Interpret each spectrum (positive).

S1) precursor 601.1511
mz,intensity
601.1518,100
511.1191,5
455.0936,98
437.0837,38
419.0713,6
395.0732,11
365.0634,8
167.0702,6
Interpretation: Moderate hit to isovitexin 2''-O-rhamnoside, CC1OC(OC2C(c3c(O)cc4oc(-c5ccc(O)cc5)cc(=O)c4c3O)OC(CO)C(O)C2O)C(O)C(O)C1O; C27H30O14 as [M+Na]+. The formula is firmer than the structure. Could also be Vitexin-2''-O-rhamnoside (CC1OC(OC2C(c3c(O)cc(O)c4c(=O)cc(-c5ccc(O)cc5)oc34)OC(CO)C(O)C2O)C(O)C(O)C1O). Class: Flavonoids. Retention time: 278 s.
Peaks:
  365.0634 C18H14NaO7+
  395.0732 C19H16NaO8+
  437.0837 C21H18NaO9+
  455.0936 C21H20NaO10+
  511.1191 C24H24NaO11+ loss of C3H6O3
  601.1518 precursor

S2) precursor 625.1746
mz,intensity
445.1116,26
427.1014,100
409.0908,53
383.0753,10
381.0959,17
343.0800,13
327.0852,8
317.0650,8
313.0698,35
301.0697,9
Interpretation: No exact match. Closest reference: Anomaloflavone, COc1ccc(-c2cc(=O)c3c(O)c(C4OC(CO)C(O)C(OC5OC(CO)C(O)C(O)C5O)C4O)c(O)cc3o2)cc1 ([M+H]+ 609.1814), shifted by +15.9949 (+O). So [M+H]+ of C28H32O16. The scaffold is a hypothesis. Retention time: 278 s.
Peaks:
  301.0697 C16H13O6+
  327.0852 C18H15O6+
  343.0800 C18H15O7+
  381.0959 C21H17O7+
  427.1014 C22H19O9+
  445.1116 C22H21O10+

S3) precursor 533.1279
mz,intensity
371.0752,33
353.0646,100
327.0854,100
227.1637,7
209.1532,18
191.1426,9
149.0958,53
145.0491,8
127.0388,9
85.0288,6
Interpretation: The ion is C25H25O13+. Retention time: 283 s.
Peaks:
  85.0288 C4H5O2+
  127.0388 C6H7O3+
  145.0491 C6H9O4+
  149.0958 C10H13O+
  191.1426 C13H19O+
  327.0854 C18H15O6+
  353.0646 C19H13O7+
  371.0752 C19H15O8+

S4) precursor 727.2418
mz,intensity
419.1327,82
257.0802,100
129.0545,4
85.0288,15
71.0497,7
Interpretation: Likely formula C33H42O18 ([M+H]+, ion C33H43O18+). Retention time: 286 s.
Peaks:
  71.0497 C4H7O+
  85.0288 C4H5O2+
  129.0545 C6H9O3+
  257.0802 C15H13O4+
  419.1327 C21H23O9+

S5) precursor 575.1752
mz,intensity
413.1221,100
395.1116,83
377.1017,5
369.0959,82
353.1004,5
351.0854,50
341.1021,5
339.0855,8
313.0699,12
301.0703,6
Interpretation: The ion is C28H31O13+. Retention time: 288 s.
Peaks:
  301.0703 C16H13O6+
  339.0855 C19H15O6+
  341.1021 C19H17O6+
  351.0854 C20H15O6+
  369.0959 C20H17O7+
  377.1017 C22H17O6+
  395.1116 C22H19O7+
  413.1221 C22H21O8+

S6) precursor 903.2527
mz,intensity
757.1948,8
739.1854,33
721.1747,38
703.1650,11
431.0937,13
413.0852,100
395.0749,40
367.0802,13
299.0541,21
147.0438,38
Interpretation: Likely formula C42H46O22 ([M+H]+, ion C42H47O22+). Likely class: Flavonoids. Retention time: 294 s.
Peaks:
  147.0438 C9H7O2+
  299.0541 C16H11O6+
  367.0802 C20H15O7+
  395.0749 C21H15O8+
  413.0852 C21H17O9+
  431.0937 C28H15O5+
  721.1747 C36H33O16+
  739.1854 C36H35O17+
  757.1948 C36H37O18+

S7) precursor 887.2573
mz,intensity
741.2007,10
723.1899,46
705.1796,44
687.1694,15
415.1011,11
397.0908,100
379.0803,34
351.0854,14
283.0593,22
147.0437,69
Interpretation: Likely formula C42H46O21 ([M+H]+, ion C42H47O21+). Retention time: 295 s.
Peaks:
  147.0437 C9H7O2+
  283.0593 C16H11O5+
  351.0854 C20H15O6+
  379.0803 C21H15O7+
  397.0908 C21H17O8+
  415.1011 C21H19O9+
  705.1796 C36H33O15+
  723.1899 C36H35O16+
  741.2007 C36H37O17+

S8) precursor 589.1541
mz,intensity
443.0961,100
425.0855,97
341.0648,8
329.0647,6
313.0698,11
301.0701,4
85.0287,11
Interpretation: Likely formula C28H28O14 ([M+H]+, ion C28H29O14+). Likely class: Flavonoids. Retention time: 297 s.
Peaks:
  85.0287 C4H5O2+
  301.0701 C16H13O6+
  329.0647 C17H13O7+
  341.0648 C18H13O7+
  425.0855 C22H17O9+
  443.0961 C22H19O10+

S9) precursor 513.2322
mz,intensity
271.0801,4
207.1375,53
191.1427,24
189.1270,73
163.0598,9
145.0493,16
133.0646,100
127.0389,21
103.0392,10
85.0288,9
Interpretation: The ion is C25H37O11+. Retention time: 301 s.
Peaks:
  85.0288 C4H5O2+
  103.0392 C4H7O3+
  127.0389 C6H7O3+
  133.0646 C9H9O+
  145.0493 C6H9O4+
  163.0598 C6H11O5+
  189.1270 C13H17O+
  191.1427 C13H19O+
  207.1375 C13H19O2+
  271.0801 C12H15O7+
Candidates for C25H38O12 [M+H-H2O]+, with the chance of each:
  CC1=CC(=O)CC(C)(C)C1(O)C=CC(C)OC1OC(COC(=O)CC(C)(O)CC(=O)O)C(O)C(O)C1O 12%
  something else 88%

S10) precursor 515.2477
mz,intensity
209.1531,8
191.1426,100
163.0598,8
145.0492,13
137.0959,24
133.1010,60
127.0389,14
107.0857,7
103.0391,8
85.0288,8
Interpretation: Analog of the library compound (CC1=C(C=CC(C)OC2OC(CO)C(O)C(O)C2OC2OCC(O)(CO)C2O)C(C)(C)CC(=O)C1); mass difference +12.0000, +C. Ion C25H39O11+, neutral C25H38O11. The scaffold is a hypothesis. Retention time: 302 s.
Peaks:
  85.0288 C4H5O2+
  107.0857 C8H11+
  133.1010 C10H13+
  137.0959 C9H13O+
  145.0492 C6H9O4+
  191.1426 C13H19O+
  209.1531 C13H21O2+

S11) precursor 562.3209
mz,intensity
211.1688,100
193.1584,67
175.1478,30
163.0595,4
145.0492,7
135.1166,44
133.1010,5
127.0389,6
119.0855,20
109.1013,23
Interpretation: Likely formula C27H44O11 ([M+NH4]+, ion C27H48NO11+). Retention time: 306 s.
Peaks:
  109.1013 C8H13+
  119.0855 C9H11+
  127.0389 C6H7O3+
  133.1010 C10H13+
  135.1166 C10H15+
  145.0492 C6H9O4+
  163.0595 C6H11O5+
  175.1478 C13H19+
  193.1584 C13H21O+
  211.1688 C13H23O2+

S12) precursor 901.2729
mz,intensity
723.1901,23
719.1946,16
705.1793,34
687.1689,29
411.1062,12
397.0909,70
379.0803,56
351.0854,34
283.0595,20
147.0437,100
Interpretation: Likely formula C43H48O21 ([M+H]+, ion C43H49O21+). Retention time: 311 s.
Peaks:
  147.0437 C9H7O2+
  283.0595 C16H11O5+
  351.0854 C20H15O6+
  379.0803 C21H15O7+
  397.0909 C21H17O8+
  411.1062 C22H19O8+
  705.1793 C36H33O15+
  719.1946 C37H35O15+
  723.1901 C36H35O16+

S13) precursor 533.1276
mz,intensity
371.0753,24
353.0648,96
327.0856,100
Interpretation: The ion is C25H25O13+. Retention time: 316 s.
Peaks:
  327.0856 C18H15O6+
  353.0648 C19H13O7+
  371.0753 C19H15O8+

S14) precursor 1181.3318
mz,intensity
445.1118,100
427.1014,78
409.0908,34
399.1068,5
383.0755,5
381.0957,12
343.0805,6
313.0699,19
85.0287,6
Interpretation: The ion is C56H61O28+. Likely class: Flavonoids. Retention time: 317 s.
Peaks:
  85.0287 C4H5O2+
  343.0805 C18H15O7+
  381.0957 C21H17O7+
  383.0755 C20H15O8+
  399.1068 C21H19O8+
  409.0908 C22H17O8+
  427.1014 C22H19O9+
  445.1118 C22H21O10+
Candidates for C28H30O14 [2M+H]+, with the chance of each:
  COc1cc(-c2cc(=O)c3c(O)c(C4OC(C)C(O)C(=O)C4OC4OC(C)C(O)C(O)C4O)c(O)cc3o2)ccc1O (in silico) 10%
  something else 90%

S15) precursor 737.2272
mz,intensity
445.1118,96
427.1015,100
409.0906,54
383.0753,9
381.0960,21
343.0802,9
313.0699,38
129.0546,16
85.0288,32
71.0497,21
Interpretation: Likely formula C34H40O18 ([M+H]+, ion C34H41O18+). Likely class: Flavonoids. Retention time: 317 s.
Peaks:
  71.0497 C4H7O+
  85.0288 C4H5O2+
  129.0546 C6H9O3+
  343.0802 C18H15O7+
  381.0960 C21H17O7+
  383.0753 C20H15O8+
  409.0906 C22H17O8+
  427.1015 C22H19O9+
  445.1118 C22H21O10+

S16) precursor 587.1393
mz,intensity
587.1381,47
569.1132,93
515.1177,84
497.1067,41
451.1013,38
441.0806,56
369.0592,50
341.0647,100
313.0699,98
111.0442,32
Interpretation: The ion is C28H27O14+. Another ion of the same compound would help confirm this. Retention time: 319 s.
Peaks:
  111.0442 C6H7O2+
  341.0647 C18H13O7+
  369.0592 C19H13O8+
  441.0806 C22H17O10+
  451.1013 C24H19O9+
  497.1067 C25H21O11+ loss of C3H6O3
  515.1177 C25H23O12+ loss of C3H4O2
  587.1381 precursor

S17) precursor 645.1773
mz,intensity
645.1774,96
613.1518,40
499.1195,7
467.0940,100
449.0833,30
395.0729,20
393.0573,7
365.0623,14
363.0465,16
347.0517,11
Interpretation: Likely formula C29H34O15 ([M+Na]+, ion C29H34NaO15+). Likely class: Flavonoids. Retention time: 326 s.
Peaks:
  347.0517 C18H12NaO6+
  363.0465 C18H12NaO7+
  365.0623 C18H14NaO7+
  393.0573 C19H14NaO8+
  395.0729 C19H16NaO8+
  449.0833 C22H18NaO9+
  467.0940 C22H20NaO10+
  499.1195 C23H24NaO11+
  613.1518 C28H30NaO14+ loss of CH4O
  645.1774 precursor

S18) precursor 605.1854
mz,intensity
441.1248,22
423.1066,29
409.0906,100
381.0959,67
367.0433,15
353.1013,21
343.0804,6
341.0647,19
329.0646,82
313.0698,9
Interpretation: Likely formula C29H32O14 ([M+H]+, ion C29H33O14+). Retention time: 327 s.
Peaks:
  329.0646 C17H13O7+
  341.0647 C18H13O7+
  343.0804 C18H15O7+
  353.1013 C20H17O6+
  367.0433 C19H11O8+
  381.0959 C21H17O7+
  409.0906 C22H17O8+
  423.1066 C23H19O8+
  441.1248 C16H25O14+

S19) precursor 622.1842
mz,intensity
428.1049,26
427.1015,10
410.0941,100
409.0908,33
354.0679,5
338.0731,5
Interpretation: Not annotated. Retention time: 329 s.

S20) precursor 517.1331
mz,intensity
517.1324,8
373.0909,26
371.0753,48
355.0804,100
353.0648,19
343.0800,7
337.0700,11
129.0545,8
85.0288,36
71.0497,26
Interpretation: The ion is C25H25O12+. Retention time: 330 s.
Peaks:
  71.0497 C4H7O+
  85.0288 C4H5O2+
  129.0545 C6H9O3+
  337.0700 C19H13O6+
  343.0800 C18H15O7+
  353.0648 C19H13O7+
  355.0804 C19H15O7+
  371.0753 C19H15O8+
  373.0909 C19H17O8+
  517.1324 precursor

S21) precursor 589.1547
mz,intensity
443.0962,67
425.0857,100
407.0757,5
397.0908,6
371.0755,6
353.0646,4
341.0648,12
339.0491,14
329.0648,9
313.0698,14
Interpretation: Likely formula C28H28O14 ([M+H]+, ion C28H29O14+). Likely class: Flavonoids. Retention time: 335 s.
Peaks:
  329.0648 C17H13O7+
  339.0491 C18H11O7+
  341.0648 C18H13O7+
  353.0646 C19H13O7+
  371.0755 C19H15O8+
  397.0908 C21H17O8+
  407.0757 C22H15O8+
  425.0857 C22H17O9+
  443.0962 C22H19O10+

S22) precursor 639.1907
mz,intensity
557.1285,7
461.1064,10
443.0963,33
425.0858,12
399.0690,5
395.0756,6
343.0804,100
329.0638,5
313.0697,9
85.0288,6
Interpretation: Likely formula C29H34O16 ([M+H]+, ion C29H35O16+). Retention time: 336 s.
Peaks:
  85.0288 C4H5O2+
  343.0804 C18H15O7+
  443.0963 C22H19O10+
  461.1064 C22H21O11+
  557.1285 C27H25O13+ loss of C2H10O3

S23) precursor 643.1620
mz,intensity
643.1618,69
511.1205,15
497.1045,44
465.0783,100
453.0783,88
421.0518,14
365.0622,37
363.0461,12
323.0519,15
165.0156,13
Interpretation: Likely formula C29H32O15 ([M+Na]+, ion C29H32NaO15+). Retention time: 337 s.
Peaks:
  165.0156 C6H6NaO4+
  323.0519 C16H12NaO6+
  363.0461 C18H12NaO7+
  365.0622 C18H14NaO7+
  421.0518 C20H14NaO9+
  453.0783 C21H18NaO10+
  465.0783 C22H18NaO10+
  497.1045 C23H22NaO11+
  511.1205 C24H24NaO11+
  643.1618 precursor

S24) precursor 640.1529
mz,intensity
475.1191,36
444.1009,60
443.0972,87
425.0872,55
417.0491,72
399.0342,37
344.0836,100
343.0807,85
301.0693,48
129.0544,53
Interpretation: No confident match or formula. Retention time: 338 s.

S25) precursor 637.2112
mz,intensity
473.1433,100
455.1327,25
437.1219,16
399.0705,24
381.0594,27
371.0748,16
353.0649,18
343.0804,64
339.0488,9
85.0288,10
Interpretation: Likely formula C30H36O15 ([M+H]+, ion C30H37O15+). Retention time: 342 s.
Peaks:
  85.0288 C4H5O2+
  339.0488 C18H11O7+
  343.0804 C18H15O7+
  353.0649 C19H13O7+
  371.0748 C19H15O8+
  399.0705 C20H15O9+
  455.1327 C24H23O9+
  473.1433 C24H25O10+

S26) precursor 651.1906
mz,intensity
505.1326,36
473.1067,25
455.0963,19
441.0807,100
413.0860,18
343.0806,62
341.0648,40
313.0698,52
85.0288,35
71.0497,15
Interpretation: Likely formula C30H34O16 ([M+H]+, ion C30H35O16+). Retention time: 344 s.
Peaks:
  71.0497 C4H7O+
  85.0288 C4H5O2+
  341.0648 C18H13O7+
  343.0806 C18H15O7+
  413.0860 C21H17O9+
  441.0807 C22H17O10+
  455.0963 C23H19O10+
  473.1067 C23H21O11+
  505.1326 C24H25O12+

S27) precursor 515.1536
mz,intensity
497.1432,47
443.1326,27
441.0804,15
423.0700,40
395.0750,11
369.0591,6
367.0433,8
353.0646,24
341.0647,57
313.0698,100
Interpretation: Ion formula probably C26H27O11+. Retention time: 344 s.
Peaks:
  341.0647 C18H13O7+
  353.0646 C19H13O7+
  367.0433 C19H11O8+
  369.0591 C19H13O8+
  395.0750 C21H15O8+
  441.0804 C22H17O10+ loss of C4H10O
  443.1326 C23H23O9+ loss of C3H4O2
  497.1432 C26H25O10+ loss of H2O

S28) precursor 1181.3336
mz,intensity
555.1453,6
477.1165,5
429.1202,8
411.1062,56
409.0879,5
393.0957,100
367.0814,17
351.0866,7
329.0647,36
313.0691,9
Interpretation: The ion is C56H61O28+. Likely class: Flavonoids. Retention time: 354 s.
Peaks:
  329.0647 C17H13O7+
  351.0866 C20H15O6+
  367.0814 C20H15O7+
  393.0957 C22H17O7+
  411.1062 C22H19O8+
  429.1202 C22H21O9+
  477.1165 C26H21O9+

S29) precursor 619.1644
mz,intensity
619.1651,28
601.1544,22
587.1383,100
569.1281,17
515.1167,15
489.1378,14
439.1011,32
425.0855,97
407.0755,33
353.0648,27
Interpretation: The ion is C29H31O15+. Retention time: 355 s.
Peaks:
  353.0648 C19H13O7+
  407.0755 C22H15O8+
  425.0855 C22H17O9+
  439.1011 C23H19O9+
  489.1378 C24H25O11+
  515.1167 C25H23O12+
  569.1281 C28H25O13+ loss of CH6O2
  587.1383 C28H27O14+ loss of CH4O
  601.1544 C29H29O14+ loss of H2O
  619.1651 precursor

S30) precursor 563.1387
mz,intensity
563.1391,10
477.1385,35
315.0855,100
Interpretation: Likely formula C26H26O14 ([M+H]+, ion C26H27O14+). Retention time: 357 s.
Peaks:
  315.0855 C17H15O6+
  477.1385 C23H25O11+ loss of C3H2O3
  563.1391 precursor

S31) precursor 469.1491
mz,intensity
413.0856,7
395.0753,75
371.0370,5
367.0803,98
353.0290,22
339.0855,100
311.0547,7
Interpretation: Ion formula probably C25H25O9+. Retention time: 373 s.
Peaks:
  311.0547 C17H11O6+
  339.0855 C19H15O6+
  367.0803 C20H15O7+
  395.0753 C21H15O8+ loss of C4H10O
  413.0856 C21H17O9+ loss of C4H8

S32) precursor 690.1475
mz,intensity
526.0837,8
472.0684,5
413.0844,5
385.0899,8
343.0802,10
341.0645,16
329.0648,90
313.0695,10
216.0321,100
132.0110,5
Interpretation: Unassigned. Retention time: 376 s.

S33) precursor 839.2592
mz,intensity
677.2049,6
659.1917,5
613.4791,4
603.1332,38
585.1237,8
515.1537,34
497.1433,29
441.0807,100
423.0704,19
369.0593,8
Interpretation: Not annotated. Retention time: 379 s.

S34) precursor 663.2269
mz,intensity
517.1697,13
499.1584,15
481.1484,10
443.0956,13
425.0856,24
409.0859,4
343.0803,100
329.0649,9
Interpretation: Likely formula C32H38O15 ([M+H]+, ion C32H39O15+). Retention time: 394 s.
Peaks:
  329.0649 C17H13O7+
  343.0803 C18H15O7+
  425.0856 C22H17O9+
  443.0956 C22H19O10+
  481.1484 C26H25O9+
  499.1584 C26H27O10+
  517.1697 C26H29O11+

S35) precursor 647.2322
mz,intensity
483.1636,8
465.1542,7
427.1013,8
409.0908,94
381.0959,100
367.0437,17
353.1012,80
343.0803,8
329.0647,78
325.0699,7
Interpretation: Likely formula C32H38O14 ([M+H]+, ion C32H39O14+). Likely class: Flavonoids. Retention time: 398 s.
Peaks:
  325.0699 C18H13O6+
  329.0647 C17H13O7+
  343.0803 C18H15O7+
  353.1012 C20H17O6+
  367.0437 C19H11O8+
  381.0959 C21H17O7+
  409.0908 C22H17O8+
  427.1013 C22H19O9+
  465.1542 C26H25O8+
  483.1636 C26H27O9+

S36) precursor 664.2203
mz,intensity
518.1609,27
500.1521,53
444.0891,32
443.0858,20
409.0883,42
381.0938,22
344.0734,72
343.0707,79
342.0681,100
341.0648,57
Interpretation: Unassigned. Retention time: 399 s.

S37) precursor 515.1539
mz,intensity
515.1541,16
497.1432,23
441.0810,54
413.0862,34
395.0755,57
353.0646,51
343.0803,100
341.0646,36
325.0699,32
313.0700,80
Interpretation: Likely formula C26H26O11 ([M+H]+, ion C26H27O11+). Retention time: 402 s.
Peaks:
  325.0699 C18H13O6+
  341.0646 C18H13O7+
  343.0803 C18H15O7+
  353.0646 C19H13O7+
  395.0755 C21H15O8+
  413.0862 C21H17O9+
  441.0810 C22H17O10+ loss of C4H10O
  497.1432 C26H25O10+ loss of H2O
  515.1541 precursor

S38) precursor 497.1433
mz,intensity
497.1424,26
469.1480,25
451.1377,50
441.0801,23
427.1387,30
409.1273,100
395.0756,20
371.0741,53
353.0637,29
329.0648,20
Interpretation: The ion is C26H25O10+. Another ion of the same compound would help confirm this. Retention time: 409 s.
Peaks:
  329.0648 C17H13O7+
  395.0756 C21H15O8+
  409.1273 C23H21O7+ loss of C3H4O3
  427.1387 C23H23O8+ loss of C3H2O2
  441.0801 C22H17O10+ loss of C4H8
  451.1377 C25H23O8+ loss of CH2O2
  469.1480 C25H25O9+ loss of CO
  497.1424 precursor

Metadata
Organism: Senna alexandrina
Instrument: Orbitrap Fusion
Run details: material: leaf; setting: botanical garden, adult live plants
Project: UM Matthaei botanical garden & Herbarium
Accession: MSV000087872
